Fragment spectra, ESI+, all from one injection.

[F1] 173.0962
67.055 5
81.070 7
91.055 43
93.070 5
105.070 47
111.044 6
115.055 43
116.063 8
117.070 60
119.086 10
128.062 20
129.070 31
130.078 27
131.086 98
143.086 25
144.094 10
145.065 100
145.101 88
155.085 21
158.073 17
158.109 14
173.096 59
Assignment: Composition C12H13O+; not identified further. Estimated probability 0.99. Energy setting: 27.5.
Annotated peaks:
- 67.055 C5H7+
- 81.070 C6H9+ loss of C6H4O
- 91.055 C7H7+ loss of C5H6O
- 93.070 C7H9+ loss of C5H4O
- 105.070 C8H9+ loss of C4H4O
- 115.055 C9H7+ loss of C3H6O
- 117.070 C9H9+ loss of C3H4O
- 119.086 C9H11+ loss of C3H2O
- 128.062 C10H8+•
- 129.070 C10H9+ loss of C2H4O
- 130.078 C10H10+•
- 131.086 C10H11+ loss of C2H2O
- 143.086 C11H11+ loss of CH2O
- 145.065 C10H9O+ loss of C2H4
- 145.101 C11H13+ loss of CO
- 155.085 C12H11+ loss of H2O
- 158.073 C11H10O+•
- 173.096 C12H13O+ precursor

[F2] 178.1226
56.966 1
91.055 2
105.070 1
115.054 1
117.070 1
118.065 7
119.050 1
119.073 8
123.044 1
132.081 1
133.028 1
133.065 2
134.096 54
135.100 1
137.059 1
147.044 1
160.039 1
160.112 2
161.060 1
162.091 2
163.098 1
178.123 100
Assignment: C11H16NO+; most likely C11H15NO as [M+H]+. No structure assigned. Estimated probability 0.92. Energy setting: 27.5.
Annotated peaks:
- 118.065 C8H8N+ loss of C3H8O
- 119.073 C8H9N+•
- 134.096 C9H12N+ loss of C2H4O
- 178.123 C11H16NO+ precursor

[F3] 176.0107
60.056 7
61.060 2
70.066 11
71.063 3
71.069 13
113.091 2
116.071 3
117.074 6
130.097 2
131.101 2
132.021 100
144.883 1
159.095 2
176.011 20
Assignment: Unknown. Energy setting: 27.5.

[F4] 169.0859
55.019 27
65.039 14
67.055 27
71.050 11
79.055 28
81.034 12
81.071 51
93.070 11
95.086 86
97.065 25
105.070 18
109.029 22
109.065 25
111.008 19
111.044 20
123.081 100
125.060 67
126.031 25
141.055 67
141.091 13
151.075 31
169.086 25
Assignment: Composition C9H13O3+; not identified further. Estimated probability 1.00. Energy setting: 27.5.
Annotated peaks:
- 55.019 C3H3O+
- 65.039 C5H5+
- 67.055 C5H7+
- 71.050 C4H7O+ loss of C5H6O2
- 79.055 C6H7+ loss of C3H6O3
- 81.034 C5H5O+ loss of C4H8O2
- 81.071 C6H9+ loss of C3H4O3
- 93.070 C7H9+ loss of C2H4O3
- 95.086 C7H11+ loss of C2H2O3
- 97.065 C6H9O+ loss of C3H4O2
- 105.070 C8H9+ loss of CH2O2 + H2O
- 109.029 C6H5O2+ loss of C3H8O
- 109.065 C7H9O+ loss of C2H4O2
- 111.008 C5H3O3+ loss of C4H10
- 111.044 C6H7O2+ loss of C3H6O
- 123.081 C8H11O+ loss of CH2O2
- 125.060 C7H9O2+ loss of C2H4O
- 126.031 C6H6O3+•
- 141.055 C7H9O3+ loss of C2H4
- 141.091 C8H13O2+ loss of CO
- 151.075 C9H11O2+ loss of H2O
- 169.086 C9H13O3+ precursor

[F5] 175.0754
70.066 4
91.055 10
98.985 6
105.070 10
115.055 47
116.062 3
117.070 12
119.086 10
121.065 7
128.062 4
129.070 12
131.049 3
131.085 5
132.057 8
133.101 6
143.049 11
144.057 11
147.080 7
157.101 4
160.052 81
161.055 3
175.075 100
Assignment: Composition C11H11O2+; not identified further. Estimated probability 1.00. Energy setting: 27.5.
Annotated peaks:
- 91.055 C7H7+ loss of C4H4O2
- 105.070 C8H9+ loss of C3H2O2
- 115.055 C9H7+ loss of C2H4O2
- 117.070 C9H9+ loss of C2H2O2
- 119.086 C9H11+ loss of C2O2
- 121.065 C8H9O+ loss of C3H2O
- 129.070 C10H9+ loss of CH2O2
- 131.049 C9H7O+ loss of C2H4O
- 131.085 C10H11+ loss of CO2
- 132.057 C9H8O+•
- 143.049 C10H7O+ loss of CH4O
- 144.057 C10H8O+•
- 147.080 C10H11O+ loss of CO
- 160.052 C10H8O2+•
- 175.075 C11H11O2+ precursor

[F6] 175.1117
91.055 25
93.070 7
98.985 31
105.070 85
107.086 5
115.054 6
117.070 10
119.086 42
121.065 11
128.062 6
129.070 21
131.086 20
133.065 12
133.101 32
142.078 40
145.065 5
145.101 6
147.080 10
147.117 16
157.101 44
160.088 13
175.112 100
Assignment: Composition C12H15O+; not identified further. Estimated probability 1.00. Energy setting: 27.5.
Annotated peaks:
- 91.055 C7H7+ loss of C5H8O
- 93.070 C7H9+ loss of C5H6O
- 105.070 C8H9+ loss of C4H6O
- 107.086 C8H11+ loss of C4H4O
- 115.054 C9H7+ loss of C3H8O
- 117.070 C9H9+ loss of C3H6O
- 119.086 C9H11+ loss of C3H4O
- 121.065 C8H9O+ loss of C4H6
- 129.070 C10H9+ loss of C2H6O
- 131.086 C10H11+ loss of C2H4O
- 133.065 C9H9O+ loss of C3H6
- 133.101 C10H13+ loss of C2H2O
- 142.078 C11H10+•
- 145.065 C10H9O+ loss of C2H6
- 145.101 C11H13+ loss of CH2O
- 147.080 C10H11O+ loss of C2H4
- 147.117 C11H15+ loss of CO
- 157.101 C12H13+ loss of H2O
- 160.088 C11H12O+•
- 175.112 C12H15O+ precursor

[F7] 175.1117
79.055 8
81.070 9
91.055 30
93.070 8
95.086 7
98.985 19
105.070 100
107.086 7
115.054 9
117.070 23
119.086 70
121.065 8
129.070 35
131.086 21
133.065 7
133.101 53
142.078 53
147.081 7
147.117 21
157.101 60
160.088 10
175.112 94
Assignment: Composition C12H15O+; not identified further. Estimated probability 1.00. Energy setting: 27.5.
Annotated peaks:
- 79.055 C6H7+ loss of C6H8O
- 81.070 C6H9+ loss of C6H6O
- 91.055 C7H7+ loss of C5H8O
- 93.070 C7H9+ loss of C5H6O
- 95.086 C7H11+ loss of C5H4O
- 105.070 C8H9+ loss of C4H6O
- 107.086 C8H11+ loss of C4H4O
- 115.054 C9H7+ loss of C3H8O
- 117.070 C9H9+ loss of C3H6O
- 119.086 C9H11+ loss of C3H4O
- 121.065 C8H9O+ loss of C4H6
- 129.070 C10H9+ loss of C2H6O
- 131.086 C10H11+ loss of C2H4O
- 133.065 C9H9O+ loss of C3H6
- 133.101 C10H13+ loss of C2H2O
- 142.078 C11H10+•
- 147.081 C10H11O+ loss of C2H4
- 147.117 C11H15+ loss of CO
- 157.101 C12H13+ loss of H2O
- 160.088 C11H12O+•
- 175.112 C12H15O+ precursor

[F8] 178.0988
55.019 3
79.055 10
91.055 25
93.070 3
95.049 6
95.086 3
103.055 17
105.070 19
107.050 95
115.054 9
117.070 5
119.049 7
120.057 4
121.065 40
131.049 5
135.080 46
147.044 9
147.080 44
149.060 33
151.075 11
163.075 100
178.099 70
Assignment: Formula only (level 4): ion C11H14O2+; adduct uncertain. Energy setting: 27.5.
Annotated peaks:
- 79.055 C6H7+ loss of C5H7O2
- 91.055 C7H7+ loss of C4H7O2
- 95.049 C6H7O+ loss of C5H7O
- 103.055 C8H7+ loss of C3H7O2
- 105.070 C8H9+ loss of C3H5O2
- 107.050 C7H7O+ loss of C4H7O
- 115.054 C9H7+ loss of C2H7O2
- 117.070 C9H9+ loss of C2H5O2
- 119.049 C8H7O+ loss of C3H7O
- 121.065 C8H9O+ loss of C3H5O
- 131.049 C9H7O+ loss of C2H7O
- 135.080 C9H11O+ loss of C2H3O
- 147.080 C10H11O+ loss of CH3O
- 149.060 C9H9O2+ loss of C2H5
- 151.075 C9H11O2+ loss of C2H3
- 163.075 C10H11O2+ loss of CH3
- 178.099 C11H14O2+ precursor

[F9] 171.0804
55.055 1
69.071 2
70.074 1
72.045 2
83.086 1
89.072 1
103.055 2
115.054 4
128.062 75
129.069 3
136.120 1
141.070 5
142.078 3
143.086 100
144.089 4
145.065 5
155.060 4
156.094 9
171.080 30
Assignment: C12H11O+; most likely C12H10O as [M+H]+. No structure assigned. Estimated probability 0.94. Energy setting: 27.5.
Annotated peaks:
- 128.062 C10H8+•
- 141.070 C11H9+ loss of CH2O
- 143.086 C11H11+ loss of CO
- 145.065 C10H9O+ loss of C2H2
- 171.080 C12H11O+ precursor

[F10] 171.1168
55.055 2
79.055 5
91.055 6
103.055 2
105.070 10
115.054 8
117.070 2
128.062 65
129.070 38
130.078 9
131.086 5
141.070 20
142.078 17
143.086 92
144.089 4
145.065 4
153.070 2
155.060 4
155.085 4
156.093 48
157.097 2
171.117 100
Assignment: Composition C13H15+; not identified further. Estimated probability 0.99. Energy setting: 27.5.
Annotated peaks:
- 79.055 C6H7+ loss of C7H8
- 91.055 C7H7+ loss of C6H8
- 105.070 C8H9+ loss of C5H6
- 115.054 C9H7+ loss of C4H8
- 128.062 C10H8+•
- 129.070 C10H9+ loss of C3H6
- 130.078 C10H10+•
- 131.086 C10H11+ loss of C3H4
- 141.070 C11H9+ loss of C2H6
- 142.078 C11H10+•
- 143.086 C11H11+ loss of C2H4
- 155.085 C12H11+ loss of CH4
- 156.093 C12H12+•
- 171.117 C13H15+ precursor

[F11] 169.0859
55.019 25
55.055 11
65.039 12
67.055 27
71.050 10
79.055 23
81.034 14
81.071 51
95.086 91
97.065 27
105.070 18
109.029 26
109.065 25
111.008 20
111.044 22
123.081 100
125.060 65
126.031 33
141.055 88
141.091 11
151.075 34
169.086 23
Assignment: Composition C9H13O3+; not identified further. Estimated probability 1.00. Energy setting: 27.5.
Annotated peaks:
- 55.019 C3H3O+
- 55.055 C4H7+
- 65.039 C5H5+
- 67.055 C5H7+
- 71.050 C4H7O+ loss of C5H6O2
- 79.055 C6H7+ loss of C3H6O3
- 81.034 C5H5O+ loss of C4H8O2
- 81.071 C6H9+ loss of C3H4O3
- 95.086 C7H11+ loss of C2H2O3
- 97.065 C6H9O+ loss of C3H4O2
- 105.070 C8H9+ loss of CH2O2 + H2O
- 109.029 C6H5O2+ loss of C3H8O
- 109.065 C7H9O+ loss of C2H4O2
- 111.008 C5H3O3+ loss of C4H10
- 111.044 C6H7O2+ loss of C3H6O
- 123.081 C8H11O+ loss of CH2O2
- 125.060 C7H9O2+ loss of C2H4O
- 126.031 C6H6O3+•
- 141.055 C7H9O3+ loss of C2H4
- 141.091 C8H13O2+ loss of CO
- 151.075 C9H11O2+ loss of H2O
- 169.086 C9H13O3+ precursor

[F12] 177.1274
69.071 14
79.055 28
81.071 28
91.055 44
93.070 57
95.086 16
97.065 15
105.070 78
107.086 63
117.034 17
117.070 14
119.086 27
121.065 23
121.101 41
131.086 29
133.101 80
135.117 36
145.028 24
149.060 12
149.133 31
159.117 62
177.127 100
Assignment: Composition C12H17O+; not identified further. Estimated probability 1.00. Energy setting: 27.5.
Annotated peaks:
- 69.071 C5H9+
- 79.055 C6H7+ loss of C6H10O
- 81.071 C6H9+ loss of C6H8O
- 91.055 C7H7+ loss of C5H10O
- 93.070 C7H9+ loss of C5H8O
- 95.086 C7H11+ loss of C5H6O
- 97.065 C6H9O+ loss of C6H8
- 105.070 C8H9+ loss of C4H8O
- 107.086 C8H11+ loss of C4H6O
- 117.070 C9H9+ loss of C3H8O
- 119.086 C9H11+ loss of C3H6O
- 121.065 C8H9O+ loss of C4H8
- 121.101 C9H13+ loss of C3H4O
- 131.086 C10H11+ loss of C2H6O
- 133.101 C10H13+ loss of C2H4O
- 135.117 C10H15+ loss of C2H2O
- 149.133 C11H17+ loss of CO
- 159.117 C12H15+ loss of H2O
- 177.127 C12H17O+ precursor

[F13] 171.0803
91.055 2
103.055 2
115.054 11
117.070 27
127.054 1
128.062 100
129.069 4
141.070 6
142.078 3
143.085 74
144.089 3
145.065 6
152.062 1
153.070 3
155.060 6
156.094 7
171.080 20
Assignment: C12H11O+; most likely C12H10O as [M+H]+. No structure assigned. Estimated probability 0.93. Energy setting: 27.5.
Annotated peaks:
- 115.054 C9H7+ loss of C3H4O
- 117.070 C9H9+ loss of C3H2O
- 128.062 C10H8+•
- 141.070 C11H9+ loss of CH2O
- 143.085 C11H11+ loss of CO
- 145.065 C10H9O+ loss of C2H2
- 171.080 C12H11O+ precursor

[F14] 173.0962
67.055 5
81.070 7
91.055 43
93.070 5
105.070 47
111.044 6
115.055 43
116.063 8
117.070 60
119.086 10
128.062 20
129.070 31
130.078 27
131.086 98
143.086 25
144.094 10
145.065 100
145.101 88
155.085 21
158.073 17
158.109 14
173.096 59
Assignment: Composition C12H13O+; not identified further. Estimated probability 1.00. Energy setting: 27.5.
Annotated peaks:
- 67.055 C5H7+
- 81.070 C6H9+ loss of C6H4O
- 91.055 C7H7+ loss of C5H6O
- 93.070 C7H9+ loss of C5H4O
- 105.070 C8H9+ loss of C4H4O
- 115.055 C9H7+ loss of C3H6O
- 117.070 C9H9+ loss of C3H4O
- 119.086 C9H11+ loss of C3H2O
- 128.062 C10H8+•
- 129.070 C10H9+ loss of C2H4O
- 130.078 C10H10+•
- 131.086 C10H11+ loss of C2H2O
- 143.086 C11H11+ loss of CH2O
- 145.065 C10H9O+ loss of C2H4
- 145.101 C11H13+ loss of CO
- 155.085 C12H11+ loss of H2O
- 158.073 C11H10O+•
- 173.096 C12H13O+ precursor

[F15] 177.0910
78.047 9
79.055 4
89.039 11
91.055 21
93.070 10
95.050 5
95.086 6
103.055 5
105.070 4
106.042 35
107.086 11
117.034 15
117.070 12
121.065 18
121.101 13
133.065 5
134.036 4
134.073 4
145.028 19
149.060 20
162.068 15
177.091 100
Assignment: Composition C11H13O2+; not identified further. Estimated probability 1.00. Energy setting: 27.5.
Annotated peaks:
- 78.047 C6H6+•
- 79.055 C6H7+ loss of C5H6O2
- 89.039 C7H5+ loss of C4H8O2
- 91.055 C7H7+ loss of C4H6O2
- 93.070 C7H9+ loss of C4H4O2
- 95.050 C6H7O+ loss of C5H6O
- 95.086 C7H11+ loss of C4H2O2
- 103.055 C8H7+ loss of C3H6O2
- 105.070 C8H9+ loss of C3H4O2
- 106.042 C7H6O+•
- 107.086 C8H11+ loss of C3H2O2
- 117.034 C8H5O+ loss of C3H8O
- 117.070 C9H9+ loss of C2H4O2
- 121.065 C8H9O+ loss of C3H4O
- 121.101 C9H13+ loss of C2O2
- 133.065 C9H9O+ loss of C2H4O
- 134.036 C8H6O2+•
- 134.073 C9H10O+•
- 149.060 C9H9O2+ loss of C2H4
- 162.068 C10H10O2+•
- 177.091 C11H13O2+ precursor

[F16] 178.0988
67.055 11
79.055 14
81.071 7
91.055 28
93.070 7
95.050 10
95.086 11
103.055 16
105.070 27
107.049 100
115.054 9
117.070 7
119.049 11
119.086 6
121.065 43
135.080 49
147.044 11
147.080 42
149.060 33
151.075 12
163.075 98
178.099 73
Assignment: The ion is best explained as C11H14O2+. Energy setting: 27.5.
Annotated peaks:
- 67.055 C5H7+
- 79.055 C6H7+ loss of C5H7O2
- 81.071 C6H9+ loss of C5H5O2
- 91.055 C7H7+ loss of C4H7O2
- 93.070 C7H9+ loss of C4H5O2
- 95.050 C6H7O+ loss of C5H7O
- 95.086 C7H11+ loss of C4H3O2
- 103.055 C8H7+ loss of C3H7O2
- 105.070 C8H9+ loss of C3H5O2
- 107.049 C7H7O+ loss of C4H7O
- 115.054 C9H7+ loss of C2H7O2
- 117.070 C9H9+ loss of C2H5O2
- 119.049 C8H7O+ loss of C3H7O
- 119.086 C9H11+ loss of C2H3O2
- 121.065 C8H9O+ loss of C3H5O
- 135.080 C9H11O+ loss of C2H3O
- 147.080 C10H11O+ loss of CH3O
- 149.060 C9H9O2+ loss of C2H5
- 151.075 C9H11O2+ loss of C2H3
- 163.075 C10H11O2+ loss of CH3
- 178.099 C11H14O2+ precursor

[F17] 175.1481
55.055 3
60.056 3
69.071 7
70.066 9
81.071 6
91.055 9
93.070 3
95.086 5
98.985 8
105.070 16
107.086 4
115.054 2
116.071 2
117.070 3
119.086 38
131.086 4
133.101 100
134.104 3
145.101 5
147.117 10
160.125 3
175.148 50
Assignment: Composition C13H19+; not identified further. Estimated probability 1.00. Energy setting: 27.5.
Annotated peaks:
- 69.071 C5H9+
- 81.071 C6H9+ loss of C7H10
- 91.055 C7H7+ loss of C6H12
- 95.086 C7H11+ loss of C6H8
- 105.070 C8H9+ loss of C5H10
- 119.086 C9H11+ loss of C4H8
- 131.086 C10H11+ loss of C3H8
- 133.101 C10H13+ loss of C3H6
- 145.101 C11H13+ loss of C2H6
- 147.117 C11H15+ loss of C2H4
- 175.148 C13H19+ precursor
Ranked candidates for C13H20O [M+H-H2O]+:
- 2,5,5-trimethyl-1,3,6,7-tetrahydronaphthalen-2-ol, CC1(O)CC=C2C(=CCCC2(C)C)C1 (0.12)
- CC1=CC2=CC(O)CC(C)(C)C2CC1 (in silico) (0.03)
- other (0.85)

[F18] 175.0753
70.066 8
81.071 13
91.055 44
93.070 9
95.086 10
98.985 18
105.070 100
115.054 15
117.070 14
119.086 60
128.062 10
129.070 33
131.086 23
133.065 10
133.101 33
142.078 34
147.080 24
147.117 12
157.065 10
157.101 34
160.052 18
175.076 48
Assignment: Composition C11H11O2+; not identified further. Estimated probability 1.00. Energy setting: 27.5.
Annotated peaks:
- 91.055 C7H7+ loss of C4H4O2
- 93.070 C7H9+ loss of C4H2O2
- 105.070 C8H9+ loss of C3H2O2
- 115.054 C9H7+ loss of C2H4O2
- 117.070 C9H9+ loss of C2H2O2
- 119.086 C9H11+ loss of C2O2
- 128.062 C10H8+•
- 129.070 C10H9+ loss of CH2O2
- 131.086 C10H11+ loss of CO2
- 133.065 C9H9O+ loss of C2H2O
- 147.080 C10H11O+ loss of CO
- 157.065 C11H9O+ loss of H2O
- 160.052 C10H8O2+•
- 175.076 C11H11O2+ precursor

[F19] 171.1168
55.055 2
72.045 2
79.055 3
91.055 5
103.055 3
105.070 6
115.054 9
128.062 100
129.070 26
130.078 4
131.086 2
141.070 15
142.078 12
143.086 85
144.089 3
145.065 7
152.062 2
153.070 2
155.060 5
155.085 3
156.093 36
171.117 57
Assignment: Composition C13H15+; not identified further. Estimated probability 0.99. Energy setting: 27.5.
Annotated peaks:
- 91.055 C7H7+ loss of C6H8
- 105.070 C8H9+ loss of C5H6
- 115.054 C9H7+ loss of C4H8
- 128.062 C10H8+•
- 129.070 C10H9+ loss of C3H6
- 141.070 C11H9+ loss of C2H6
- 142.078 C11H10+•
- 143.086 C11H11+ loss of C2H4
- 156.093 C12H12+•
- 171.117 C13H15+ precursor

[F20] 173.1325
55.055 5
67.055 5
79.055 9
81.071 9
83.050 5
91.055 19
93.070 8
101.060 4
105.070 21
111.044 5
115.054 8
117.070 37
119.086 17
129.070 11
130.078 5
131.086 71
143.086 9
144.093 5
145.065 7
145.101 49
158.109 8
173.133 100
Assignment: Composition C13H17+; not identified further. Estimated probability 0.99. Energy setting: 27.5.
Annotated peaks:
- 55.055 C4H7+
- 67.055 C5H7+
- 79.055 C6H7+ loss of C7H10
- 81.071 C6H9+ loss of C7H8
- 91.055 C7H7+ loss of C6H10
- 93.070 C7H9+ loss of C6H8
- 105.070 C8H9+ loss of C5H8
- 115.054 C9H7+ loss of C4H10
- 117.070 C9H9+ loss of C4H8
- 119.086 C9H11+ loss of C4H6
- 129.070 C10H9+ loss of C3H8
- 131.086 C10H11+ loss of C3H6
- 143.086 C11H11+ loss of C2H6
- 145.101 C11H13+ loss of C2H4
- 158.109 C12H14+•
- 173.133 C13H17+ precursor

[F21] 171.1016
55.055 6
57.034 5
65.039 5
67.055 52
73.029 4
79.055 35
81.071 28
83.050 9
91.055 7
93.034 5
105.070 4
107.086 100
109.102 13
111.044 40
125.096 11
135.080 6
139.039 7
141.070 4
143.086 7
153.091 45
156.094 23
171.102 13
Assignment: C9H15O3+; most likely C9H14O3 as [M+H]+. No structure assigned. Estimated probability 0.98. Energy setting: 27.5.
Annotated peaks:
- 55.055 C4H7+
- 57.034 C3H5O+
- 65.039 C5H5+
- 67.055 C5H7+
- 79.055 C6H7+ loss of C3H8O3
- 81.071 C6H9+ loss of C3H6O3
- 83.050 C5H7O+ loss of C4H8O2
- 91.055 C7H7+ loss of C2H8O3
- 93.034 C6H5O+ loss of C3H10O2
- 105.070 C8H9+ loss of CH6O3
- 107.086 C8H11+ loss of CH2O2 + H2O
- 109.102 C8H13+ loss of CH2O3
- 111.044 C6H7O2+ loss of C3H8O
- 125.096 C8H13O+ loss of CH2O2
- 135.080 C9H11O+ loss of 2 H2O
- 153.091 C9H13O2+ loss of H2O
- 171.102 C9H15O3+ precursor

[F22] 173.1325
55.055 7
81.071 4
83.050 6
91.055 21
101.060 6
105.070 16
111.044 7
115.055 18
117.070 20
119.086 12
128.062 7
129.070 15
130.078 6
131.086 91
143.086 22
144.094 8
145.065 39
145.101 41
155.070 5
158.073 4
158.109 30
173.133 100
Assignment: Composition C13H17+; not identified further. Estimated probability 1.00. Energy setting: 27.5.
Annotated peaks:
- 55.055 C4H7+
- 81.071 C6H9+ loss of C7H8
- 91.055 C7H7+ loss of C6H10
- 105.070 C8H9+ loss of C5H8
- 115.055 C9H7+ loss of C4H10
- 117.070 C9H9+ loss of C4H8
- 119.086 C9H11+ loss of C4H6
- 129.070 C10H9+ loss of C3H8
- 131.086 C10H11+ loss of C3H6
- 143.086 C11H11+ loss of C2H6
- 145.101 C11H13+ loss of C2H4
- 158.109 C12H14+•
- 173.133 C13H17+ precursor

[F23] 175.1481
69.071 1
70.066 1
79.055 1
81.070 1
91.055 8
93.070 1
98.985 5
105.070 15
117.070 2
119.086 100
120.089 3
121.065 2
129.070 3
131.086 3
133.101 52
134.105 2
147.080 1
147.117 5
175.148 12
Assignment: Composition C13H19+; not identified further. Estimated probability 1.00. Energy setting: 27.5.
Annotated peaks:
- 91.055 C7H7+ loss of C6H12
- 105.070 C8H9+ loss of C5H10
- 119.086 C9H11+ loss of C4H8
- 133.101 C10H13+ loss of C3H6
- 147.117 C11H15+ loss of C2H4
- 175.148 C13H19+ precursor
Ranked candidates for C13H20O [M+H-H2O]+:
- 2,5,5-trimethyl-1,3,6,7-tetrahydronaphthalen-2-ol, CC1(O)CC=C2C(=CCCC2(C)C)C1 (0.12)
- CC1=CC2=CC(O)CC(C)(C)C2CC1 (in silico) (0.03)
- other (0.85)

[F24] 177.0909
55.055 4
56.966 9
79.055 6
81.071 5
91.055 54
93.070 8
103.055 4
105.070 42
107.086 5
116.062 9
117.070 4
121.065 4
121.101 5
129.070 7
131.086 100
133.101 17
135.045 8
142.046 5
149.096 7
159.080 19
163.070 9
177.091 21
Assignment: Composition C11H13O2+; not identified further. Estimated probability 1.00. Energy setting: 27.5.
Annotated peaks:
- 55.055 C4H7+
- 79.055 C6H7+ loss of C5H6O2
- 81.071 C6H9+ loss of C5H4O2
- 91.055 C7H7+ loss of C4H6O2
- 93.070 C7H9+ loss of C4H4O2
- 105.070 C8H9+ loss of C3H4O2
- 107.086 C8H11+ loss of C3H2O2
- 121.101 C9H13+ loss of C2O2
- 129.070 C10H9+ loss of CH4O2
- 131.086 C10H11+ loss of CH2O2
- 133.101 C10H13+ loss of CO2
- 149.096 C10H13O+ loss of CO
- 159.080 C11H11O+ loss of H2O
- 177.091 C11H13O2+ precursor

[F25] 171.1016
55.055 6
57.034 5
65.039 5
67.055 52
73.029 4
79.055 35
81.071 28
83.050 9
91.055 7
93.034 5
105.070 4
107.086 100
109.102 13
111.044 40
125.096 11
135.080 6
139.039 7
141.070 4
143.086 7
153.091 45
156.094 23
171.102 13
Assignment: C9H15O3+; most likely C9H14O3 as [M+H]+. No structure assigned. Estimated probability 0.98. Energy setting: 27.5.
Annotated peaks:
- 55.055 C4H7+
- 57.034 C3H5O+
- 65.039 C5H5+
- 67.055 C5H7+
- 79.055 C6H7+ loss of C3H8O3
- 81.071 C6H9+ loss of C3H6O3
- 83.050 C5H7O+ loss of C4H8O2
- 91.055 C7H7+ loss of C2H8O3
- 93.034 C6H5O+ loss of C3H10O2
- 105.070 C8H9+ loss of CH6O3
- 107.086 C8H11+ loss of CH2O2 + H2O
- 109.102 C8H13+ loss of CH2O3
- 111.044 C6H7O2+ loss of C3H8O
- 125.096 C8H13O+ loss of CH2O2
- 135.080 C9H11O+ loss of 2 H2O
- 153.091 C9H13O2+ loss of H2O
- 171.102 C9H15O3+ precursor

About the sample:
Source given for the study: Liriodendron chinense
Mass spectrometer: Q Exactive
Dataset: Reference metabolome of Liriodendron chinense, several tissues, redundant spectra removed
